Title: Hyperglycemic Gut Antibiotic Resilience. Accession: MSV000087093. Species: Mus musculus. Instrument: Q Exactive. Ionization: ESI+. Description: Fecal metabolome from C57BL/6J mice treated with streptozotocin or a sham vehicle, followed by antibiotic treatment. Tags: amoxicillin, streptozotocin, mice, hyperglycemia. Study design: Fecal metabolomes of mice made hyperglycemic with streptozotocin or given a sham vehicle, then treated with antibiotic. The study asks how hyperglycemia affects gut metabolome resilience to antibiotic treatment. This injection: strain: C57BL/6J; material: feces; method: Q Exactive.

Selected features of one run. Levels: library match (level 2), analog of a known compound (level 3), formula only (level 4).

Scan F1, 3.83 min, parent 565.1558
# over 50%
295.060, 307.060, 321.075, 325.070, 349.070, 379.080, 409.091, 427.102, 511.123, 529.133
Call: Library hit: Isoschaftoside; C26H28O14; [M+H]+; O=c1cc(-c2ccc(O)cc2)oc2c(C3OC(CO)C(O)C(O)C3O)c(O)c(C3OCC(O)C(O)C3O)c(O)c12. The spectrum does not separate it from Schaftoside (O=c1cc(-c2ccc(O)cc2)oc2c(C3OCC(O)C(O)C3O)c(O)c(C3OC(CO)C(O)C(O)C3O)c(O)c12).
Assigned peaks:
m/z 529.133 C26H25O12+ (loss of 2 H2O)
m/z 511.123 C26H23O11+ (loss of 3 H2O)
m/z 427.102 C22H19O9+ (loss of C4H10O5)
m/z 325.070 C18H13O6+
m/z 321.075 C19H13O5+
m/z 307.060 C18H11O5+
m/z 295.060 C17H11O5+

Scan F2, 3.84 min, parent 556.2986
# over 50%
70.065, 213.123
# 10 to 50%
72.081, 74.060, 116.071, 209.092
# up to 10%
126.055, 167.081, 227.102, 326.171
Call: Ion C25H42N5O9+, likely [M+H]+ of C25H41N5O9; structure open. Estimated probability 0.99.
Assigned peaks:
m/z 326.171 C15H24N3O5+
m/z 227.102 C10H15N2O4+
m/z 213.123 C10H17N2O3+
m/z 209.092 C10H13N2O3+
m/z 167.081 C8H11N2O2+
m/z 126.055 C6H8NO2+
m/z 116.071 C5H10NO2+
m/z 74.060 C3H8NO+
m/z 72.081 C4H10N+
m/z 70.065 C4H8N+
Ranked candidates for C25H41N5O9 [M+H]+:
CC(=O)NC(C(=O)NC(C(=O)NC(C(=O)N1CCCC1C(=O)N1CCCC1C(=O)O)C(C)C)C(C)O)C(C)O (in silico): 0.20
other: 0.80

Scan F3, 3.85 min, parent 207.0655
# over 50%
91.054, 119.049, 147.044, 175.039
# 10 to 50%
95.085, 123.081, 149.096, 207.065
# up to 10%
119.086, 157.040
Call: Composition C11H11O4+; not identified further. Likely class: Cinnamic acids and derivatives. Estimated probability 1.00.
Assigned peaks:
m/z 207.065 C11H11O4+ precursor
m/z 175.039 C10H7O3+ (loss of CH4O)
m/z 147.044 C9H7O2+ (loss of C2H4O2)
m/z 123.081 C8H11O+ (loss of C3O3)
m/z 119.086 C9H11+ (loss of C2O4)
m/z 119.049 C8H7O+ (loss of C3H4O3)
m/z 91.054 C7H7+ (loss of C4H4O4)

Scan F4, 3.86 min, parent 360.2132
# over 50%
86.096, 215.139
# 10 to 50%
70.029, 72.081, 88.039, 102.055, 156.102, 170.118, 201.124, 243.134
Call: Ion C16H30N3O6+, likely [M+H]+ of C16H29N3O6; structure open. Estimated probability 1.00.
Assigned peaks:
m/z 243.134 C11H19N2O4+ (loss of C5H11NO2)
m/z 215.139 C10H19N2O3+ (loss of C6H11NO3)
m/z 201.124 C9H17N2O3+ (loss of C7H13NO3)
m/z 170.118 C9H16NO2+ (loss of C7H14N2O4)
m/z 156.102 C8H14NO2+
m/z 102.055 C4H8NO2+
m/z 88.039 C3H6NO2+
m/z 86.096 C5H12N+
m/z 72.081 C4H10N+
m/z 70.029 C3H4NO+

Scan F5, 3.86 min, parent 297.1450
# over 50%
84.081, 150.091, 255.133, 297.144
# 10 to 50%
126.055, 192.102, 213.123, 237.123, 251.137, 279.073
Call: Ion C14H21N2O5+, likely [M+H]+ of C14H20N2O5; structure open. Estimated probability 0.77.
Assigned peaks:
m/z 297.144 C14H21N2O5+ precursor
m/z 255.133 C12H19N2O4+ (loss of C2H2O)
m/z 237.123 C12H17N2O3+ (loss of C2H4O2)
m/z 213.123 C10H17N2O3+ (loss of C4H4O2)
m/z 192.102 C11H14NO2+ (loss of C3H7NO3)
m/z 150.091 C9H12NO+ (loss of C5H9NO4)
m/z 126.055 C6H8NO2+ (loss of C8H13NO3)
m/z 84.081 C5H10N+

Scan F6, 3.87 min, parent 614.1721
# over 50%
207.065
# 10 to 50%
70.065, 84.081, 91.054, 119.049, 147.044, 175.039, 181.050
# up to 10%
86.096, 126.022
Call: Composition C26H32NO16+; not identified further. Estimated probability 0.94.
Assigned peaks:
m/z 207.065 C11H11O4+
m/z 181.050 C9H9O4+
m/z 175.039 C10H7O3+
m/z 147.044 C9H7O2+
m/z 119.049 C8H7O+
m/z 91.054 C7H7+

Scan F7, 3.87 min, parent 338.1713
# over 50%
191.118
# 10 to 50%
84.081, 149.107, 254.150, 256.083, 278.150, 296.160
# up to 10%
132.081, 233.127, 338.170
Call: Composition C16H24N3O5+; not identified further. Likely class: Carboxylic acids and derivatives. Estimated probability 0.94.
Assigned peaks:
m/z 338.170 C16H24N3O5+ precursor
m/z 296.160 C14H22N3O4+ (loss of C2H2O)
m/z 278.150 C14H20N3O3+ (loss of C2H4O2)
m/z 254.150 C12H20N3O3+ (loss of C4H4O2)
m/z 191.118 C11H15N2O+ (loss of C5H9NO4)
m/z 149.107 C9H13N2+ (loss of C7H11NO5)
m/z 132.081 C9H10N+
m/z 84.081 C5H10N+

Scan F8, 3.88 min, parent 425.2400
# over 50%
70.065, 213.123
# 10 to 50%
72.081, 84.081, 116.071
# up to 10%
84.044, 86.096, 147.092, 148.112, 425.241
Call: Composition C20H33N4O6+; not identified further. Estimated probability 0.99.
Assigned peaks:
m/z 425.241 C20H33N4O6+ precursor
m/z 213.123 C10H17N2O3+
m/z 148.112 C10H14N+
m/z 147.092 C9H11N2+
m/z 116.071 C5H10NO2+
m/z 86.096 C5H12N+
m/z 84.081 C5H10N+
m/z 72.081 C4H10N+
m/z 70.065 C4H8N+

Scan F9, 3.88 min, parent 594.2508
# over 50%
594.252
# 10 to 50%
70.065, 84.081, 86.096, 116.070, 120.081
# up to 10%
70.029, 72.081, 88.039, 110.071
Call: Best formula C24H39N3O14 as [M+H]+; not identified further.
Assigned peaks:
m/z 594.252 C24H40N3O14+ precursor
m/z 120.081 C8H10N+
m/z 116.070 C5H10NO2+
m/z 110.071 C5H8N3+
m/z 88.039 C3H6NO2+
m/z 86.096 C5H12N+
m/z 84.081 C5H10N+
m/z 72.081 C4H10N+
m/z 70.065 C4H8N+
m/z 70.029 C3H4NO+

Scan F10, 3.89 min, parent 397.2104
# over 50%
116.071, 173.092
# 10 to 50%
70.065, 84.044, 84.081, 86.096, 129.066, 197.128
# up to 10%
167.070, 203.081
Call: Ion C18H29N4O6+, likely [M+H]+ of C18H28N4O6; structure open. Estimated probability 0.97.
Assigned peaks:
m/z 203.081 C11H11N2O2+ (loss of C7H18N2O4)
m/z 197.128 C10H17N2O2+
m/z 173.092 C7H13N2O3+
m/z 167.070 C9H11O3+
m/z 129.066 C5H9N2O2+
m/z 116.071 C5H10NO2+
m/z 86.096 C5H12N+
m/z 84.081 C5H10N+
m/z 84.044 C4H6NO+
m/z 70.065 C4H8N+
Ranked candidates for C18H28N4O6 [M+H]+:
CCC(C)C(NC(=O)C1CCC(=O)N1)C(=O)NCC(=O)N1CCCC1C(=O)O (in silico): 0.19
CC(C)CC(NC(=O)C1CCC(=O)N1)C(=O)NCC(=O)N1CCCC1C(=O)O: 0.05
other: 0.76

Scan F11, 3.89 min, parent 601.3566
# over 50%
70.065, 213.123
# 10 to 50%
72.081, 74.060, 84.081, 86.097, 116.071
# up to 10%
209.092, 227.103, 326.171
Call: Ion formula probably C27H49N6O9+. Estimated probability 0.88.
Assigned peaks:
m/z 326.171 C15H24N3O5+
m/z 227.103 C10H15N2O4+
m/z 213.123 C10H17N2O3+
m/z 209.092 C10H13N2O3+
m/z 116.071 C5H10NO2+
m/z 86.097 C5H12N+
m/z 84.081 C5H10N+
m/z 74.060 C3H8NO+
m/z 72.081 C4H10N+
m/z 70.065 C4H8N+

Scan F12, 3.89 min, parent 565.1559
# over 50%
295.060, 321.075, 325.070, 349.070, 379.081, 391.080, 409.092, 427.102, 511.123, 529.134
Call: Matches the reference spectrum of Isoschaftoside. Formula C26H28O14, ion [M+H]+, structure O=c1cc(-c2ccc(O)cc2)oc2c(C3OC(CO)C(O)C(O)C3O)c(O)c(C3OCC(O)C(O)C3O)c(O)c12.
Assigned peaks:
m/z 529.134 C26H25O12+ (loss of 2 H2O)
m/z 511.123 C26H23O11+ (loss of 3 H2O)
m/z 427.102 C22H19O9+ (loss of C4H10O5)
m/z 325.070 C18H13O6+
m/z 321.075 C19H13O5+
m/z 295.060 C17H11O5+

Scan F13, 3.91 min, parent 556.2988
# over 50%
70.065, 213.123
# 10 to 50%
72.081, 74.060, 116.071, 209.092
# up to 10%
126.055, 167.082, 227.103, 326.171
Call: Ion C25H42N5O9+, likely [M+H]+ of C25H41N5O9; structure open. Likely class: Polypeptides. Estimated probability 0.99.
Assigned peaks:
m/z 326.171 C15H24N3O5+
m/z 227.103 C10H15N2O4+
m/z 213.123 C10H17N2O3+
m/z 209.092 C10H13N2O3+
m/z 167.082 C8H11N2O2+
m/z 126.055 C6H8NO2+
m/z 116.071 C5H10NO2+
m/z 74.060 C3H8NO+
m/z 72.081 C4H10N+
m/z 70.065 C4H8N+
Ranked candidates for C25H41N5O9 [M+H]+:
CC(=O)NC(C(=O)NC(C(=O)NC(C(=O)N1CCCC1C(=O)N1CCCC1C(=O)O)C(C)C)C(C)O)C(C)O (in silico): 0.20
other: 0.80

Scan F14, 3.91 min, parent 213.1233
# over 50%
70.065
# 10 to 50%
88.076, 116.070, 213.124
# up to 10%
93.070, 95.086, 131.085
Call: Composition C10H17N2O3+; not identified further. Estimated probability 1.00.
Assigned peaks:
m/z 213.124 C10H17N2O3+ precursor
m/z 116.070 C5H10NO2+ (loss of C5H7NO)
m/z 93.070 C7H9+ (loss of C3H8N2O3)
m/z 88.076 C4H10NO+ (loss of C6H7NO2)
m/z 70.065 C4H8N+ (loss of C6H9NO3)

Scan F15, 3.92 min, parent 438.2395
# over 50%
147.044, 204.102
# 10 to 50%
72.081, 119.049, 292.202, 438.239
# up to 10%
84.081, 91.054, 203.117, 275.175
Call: [M+H]+ of C25H31N3O4. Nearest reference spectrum Dicoumaroyl Spermidine, O=C(C=Cc1ccc(O)cc1)NCCCCNCCCNC(=O)C=Cc1ccc(O)cc1; the fit is partial, so an isomer is as likely.
Assigned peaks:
m/z 438.239 C25H32N3O4+ precursor
m/z 292.202 C16H26N3O2+ (loss of C9H6O2)
m/z 275.175 C16H23N2O2+ (loss of C9H9NO2)
m/z 204.102 C12H14NO2+
m/z 203.117 C12H15N2O+
m/z 147.044 C9H7O2+
m/z 119.049 C8H7O+
m/z 72.081 C4H10N+

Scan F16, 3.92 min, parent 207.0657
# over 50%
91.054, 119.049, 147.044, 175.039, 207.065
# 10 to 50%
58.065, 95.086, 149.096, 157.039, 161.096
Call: Composition C11H11O4+; not identified further. Possibly formed in the source. Estimated probability 1.00.
Assigned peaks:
m/z 207.065 C11H11O4+ precursor
m/z 175.039 C10H7O3+ (loss of CH4O)
m/z 147.044 C9H7O2+ (loss of C2H4O2)
m/z 119.049 C8H7O+ (loss of C3H4O3)
m/z 91.054 C7H7+ (loss of C4H4O4)

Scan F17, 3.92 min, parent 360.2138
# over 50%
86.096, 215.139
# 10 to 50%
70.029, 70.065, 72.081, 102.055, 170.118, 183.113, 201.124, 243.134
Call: Ion C16H30N3O6+, likely [M+H]+ of C16H29N3O6; structure open. Estimated probability 1.00.
Assigned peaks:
m/z 243.134 C11H19N2O4+ (loss of C5H11NO2)
m/z 215.139 C10H19N2O3+ (loss of C6H11NO3)
m/z 201.124 C9H17N2O3+ (loss of C7H13NO3)
m/z 183.113 C9H15N2O2+ (loss of C7H15NO4)
m/z 170.118 C9H16NO2+ (loss of C7H14N2O4)
m/z 102.055 C4H8NO2+
m/z 86.096 C5H12N+
m/z 72.081 C4H10N+
m/z 70.065 C4H8N+
m/z 70.029 C3H4NO+

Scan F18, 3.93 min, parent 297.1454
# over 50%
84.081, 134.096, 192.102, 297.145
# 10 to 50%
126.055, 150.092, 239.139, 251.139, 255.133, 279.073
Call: Ion C14H21N2O5+, likely [M+H]+ of C14H20N2O5; structure open. Estimated probability 0.92.
Assigned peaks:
m/z 297.145 C14H21N2O5+ precursor
m/z 255.133 C12H19N2O4+ (loss of C2H2O)
m/z 251.139 C13H19N2O3+ (loss of CH2O2)
m/z 239.139 C12H19N2O3+ (loss of C2H2O2)
m/z 192.102 C11H14NO2+ (loss of C3H7NO3)
m/z 150.092 C9H12NO+ (loss of C5H9NO4)
m/z 134.096 C9H12N+ (loss of C5H9NO5)
m/z 126.055 C6H8NO2+ (loss of C8H13NO3)
m/z 84.081 C5H10N+

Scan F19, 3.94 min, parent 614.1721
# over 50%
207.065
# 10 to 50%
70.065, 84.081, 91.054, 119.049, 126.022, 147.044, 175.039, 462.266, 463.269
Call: Composition C26H32NO16+; not identified further. Estimated probability 0.94.
Assigned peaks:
m/z 207.065 C11H11O4+
m/z 175.039 C10H7O3+
m/z 147.044 C9H7O2+
m/z 119.049 C8H7O+
m/z 91.054 C7H7+

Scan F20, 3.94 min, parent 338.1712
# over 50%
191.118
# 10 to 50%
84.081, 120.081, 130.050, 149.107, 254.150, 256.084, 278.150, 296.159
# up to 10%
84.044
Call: Composition C16H24N3O5+; not identified further. Estimated probability 0.94.
Assigned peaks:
m/z 278.150 C14H20N3O3+ (loss of C2H4O2)
m/z 256.084 C14H12N2O3+•
m/z 254.150 C12H20N3O3+ (loss of C4H4O2)
m/z 191.118 C11H15N2O+ (loss of C5H9NO4)
m/z 149.107 C9H13N2+ (loss of C7H11NO5)
m/z 130.050 C5H8NO3+
m/z 120.081 C8H10N+
m/z 84.081 C5H10N+
m/z 84.044 C4H6NO+

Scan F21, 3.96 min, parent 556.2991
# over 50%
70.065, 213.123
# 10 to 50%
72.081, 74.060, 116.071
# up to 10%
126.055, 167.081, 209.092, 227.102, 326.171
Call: Ion C25H42N5O9+, likely [M+H]+ of C25H41N5O9; structure open. Likely class: Polypeptides. Estimated probability 0.99.
Assigned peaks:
m/z 326.171 C15H24N3O5+
m/z 227.102 C10H15N2O4+
m/z 213.123 C10H17N2O3+
m/z 209.092 C10H13N2O3+
m/z 167.081 C8H11N2O2+
m/z 126.055 C6H8NO2+
m/z 116.071 C5H10NO2+
m/z 74.060 C3H8NO+
m/z 72.081 C4H10N+
m/z 70.065 C4H8N+
Ranked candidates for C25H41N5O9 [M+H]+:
CC(=O)NC(C(=O)NC(C(=O)NC(C(=O)N1CCCC1C(=O)N1CCCC1C(=O)O)C(C)C)C(C)O)C(C)O (in silico): 0.20
other: 0.80

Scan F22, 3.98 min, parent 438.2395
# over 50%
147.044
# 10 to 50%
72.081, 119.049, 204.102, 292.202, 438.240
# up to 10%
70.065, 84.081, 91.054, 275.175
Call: [M+H]+ of C25H31N3O4. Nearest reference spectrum Dicoumaroyl Spermidine, C(CCCNCCCNC(=O)C=Cc1ccc(O)cc1)NC(=O)C=Cc1ccc(O)cc1; the fit is partial, so an isomer is as likely.
Assigned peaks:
m/z 438.240 C25H32N3O4+ precursor
m/z 292.202 C16H26N3O2+ (loss of C9H6O2)
m/z 275.175 C16H23N2O2+ (loss of C9H9NO2)
m/z 204.102 C12H14NO2+
m/z 147.044 C9H7O2+
m/z 119.049 C8H7O+
m/z 72.081 C4H10N+

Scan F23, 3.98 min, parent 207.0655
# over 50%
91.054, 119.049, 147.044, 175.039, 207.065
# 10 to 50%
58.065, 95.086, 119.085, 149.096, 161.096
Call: Composition C11H11O4+; not identified further. Likely class: Cinnamic acids and derivatives. Possibly formed in the source. Estimated probability 1.00.
Assigned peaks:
m/z 207.065 C11H11O4+ precursor
m/z 175.039 C10H7O3+ (loss of CH4O)
m/z 147.044 C9H7O2+ (loss of C2H4O2)
m/z 119.085 C9H11+ (loss of C2O4)
m/z 119.049 C8H7O+ (loss of C3H4O3)
m/z 91.054 C7H7+ (loss of C4H4O4)

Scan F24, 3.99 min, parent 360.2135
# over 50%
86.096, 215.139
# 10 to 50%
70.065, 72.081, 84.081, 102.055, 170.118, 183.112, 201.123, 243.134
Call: Ion C16H30N3O6+, likely [M+H]+ of C16H29N3O6; structure open. Estimated probability 0.98.
Assigned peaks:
m/z 243.134 C11H19N2O4+ (loss of C5H11NO2)
m/z 215.139 C10H19N2O3+ (loss of C6H11NO3)
m/z 201.123 C9H17N2O3+ (loss of C7H13NO3)
m/z 183.112 C9H15N2O2+ (loss of C7H15NO4)
m/z 170.118 C9H16NO2+ (loss of C7H14N2O4)
m/z 102.055 C4H8NO2+
m/z 86.096 C5H12N+
m/z 84.081 C5H10N+
m/z 72.081 C4H10N+
m/z 70.065 C4H8N+

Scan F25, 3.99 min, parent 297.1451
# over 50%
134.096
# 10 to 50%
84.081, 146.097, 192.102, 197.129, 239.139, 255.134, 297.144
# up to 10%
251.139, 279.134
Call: Ion C14H21N2O5+, likely [M+H]+ of C14H20N2O5; structure open. Estimated probability 0.98.
Assigned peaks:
m/z 297.144 C14H21N2O5+ precursor
m/z 279.134 C14H19N2O4+ (loss of H2O)
m/z 255.134 C12H19N2O4+ (loss of C2H2O)
m/z 251.139 C13H19N2O3+ (loss of CH2O2)
m/z 239.139 C12H19N2O3+ (loss of C2H2O2)
m/z 197.129 C10H17N2O2+ (loss of C4H4O3)
m/z 192.102 C11H14NO2+ (loss of C3H7NO3)
m/z 146.097 C10H12N+ (loss of C4H9NO5)
m/z 134.096 C9H12N+ (loss of C5H9NO5)
m/z 84.081 C5H10N+
Ranked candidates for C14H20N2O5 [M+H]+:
CC(=O)NC(CCCCn1cccc1C(=O)CO)C(=O)O (in silico): 0.11
CC(=O)NC(CCCCn1c(C=O)ccc1CO)C(=O)O (in silico): 0.03
other: 0.86

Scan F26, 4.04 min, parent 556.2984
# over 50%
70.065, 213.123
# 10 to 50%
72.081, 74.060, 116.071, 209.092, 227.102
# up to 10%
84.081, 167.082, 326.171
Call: Ion C25H42N5O9+, likely [M+H]+ of C25H41N5O9; structure open. Estimated probability 0.99.
Assigned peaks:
m/z 326.171 C15H24N3O5+
m/z 227.102 C10H15N2O4+
m/z 213.123 C10H17N2O3+
m/z 209.092 C10H13N2O3+
m/z 167.082 C8H11N2O2+
m/z 116.071 C5H10NO2+
m/z 84.081 C5H10N+
m/z 74.060 C3H8NO+
m/z 72.081 C4H10N+
m/z 70.065 C4H8N+
Ranked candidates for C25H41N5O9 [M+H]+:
CC(=O)NC(C(=O)NC(C(=O)NC(C(=O)N1CCCC1C(=O)N1CCCC1C(=O)O)C(C)C)C(C)O)C(C)O (in silico): 0.20
other: 0.80

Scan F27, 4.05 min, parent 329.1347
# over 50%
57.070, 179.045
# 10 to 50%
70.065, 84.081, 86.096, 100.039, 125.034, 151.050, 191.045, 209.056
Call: Ion C14H21N2O7+, likely [M+H]+ of C14H20N2O7; structure open. Estimated probability 0.95.
Assigned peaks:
m/z 209.056 C9H9N2O4+ (loss of C5H12O3)
m/z 179.045 C8H7N2O3+ (loss of C6H14O4)
m/z 151.050 C7H7N2O2+ (loss of C7H14O5)
m/z 125.034 C5H5N2O2+
m/z 100.039 C4H6NO2+
m/z 86.096 C5H12N+
m/z 84.081 C5H10N+
m/z 70.065 C4H8N+
m/z 57.070 C4H9+

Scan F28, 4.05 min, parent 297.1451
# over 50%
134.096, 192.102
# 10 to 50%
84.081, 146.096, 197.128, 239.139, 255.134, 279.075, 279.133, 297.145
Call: Composition C14H21N2O5+; not identified further. Likely class: Carboxylic acids and derivatives. Estimated probability 0.94.
Assigned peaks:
m/z 297.145 C14H21N2O5+ precursor
m/z 279.133 C14H19N2O4+ (loss of H2O)
m/z 255.134 C12H19N2O4+ (loss of C2H2O)
m/z 239.139 C12H19N2O3+ (loss of C2H2O2)
m/z 197.128 C10H17N2O2+ (loss of C4H4O3)
m/z 192.102 C11H14NO2+ (loss of C3H7NO3)
m/z 146.096 C10H12N+ (loss of C4H9NO5)
m/z 134.096 C9H12N+ (loss of C5H9NO5)
m/z 84.081 C5H10N+

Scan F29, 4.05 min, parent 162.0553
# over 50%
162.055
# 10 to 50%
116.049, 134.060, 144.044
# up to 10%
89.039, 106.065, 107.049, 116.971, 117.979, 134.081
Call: Composition C9H8NO2+; not identified further. Estimated probability 1.00.
Assigned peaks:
m/z 162.055 C9H8NO2+ precursor
m/z 144.044 C9H6NO+ (loss of H2O)
m/z 134.060 C8H8NO+ (loss of CO)
m/z 116.049 C8H6N+ (loss of CH2O2)
m/z 107.049 C7H7O+ (loss of C2HNO)
m/z 106.065 C7H8N+ (loss of C2O2)
m/z 89.039 C7H5+ (loss of C2H3NO2)

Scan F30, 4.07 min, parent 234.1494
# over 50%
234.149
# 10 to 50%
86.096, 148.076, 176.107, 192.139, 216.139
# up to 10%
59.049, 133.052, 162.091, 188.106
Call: Composition C14H20NO2+; not identified further. Estimated probability 0.93.
Assigned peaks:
m/z 234.149 C14H20NO2+ precursor
m/z 216.139 C14H18NO+ (loss of H2O)
m/z 192.139 C12H18NO+ (loss of C2H2O)
m/z 188.106 C12H14NO+ (loss of C2H6O)
m/z 176.107 C11H14NO+ (loss of C3H6O)
m/z 162.091 C10H12NO+ (loss of C4H8O)
m/z 148.076 C9H10NO+ (loss of C5H10O)
m/z 133.052 C8H7NO+•
m/z 86.096 C5H12N+ (loss of C9H8O2)
m/z 59.049 C3H7O+ (loss of C11H13NO)
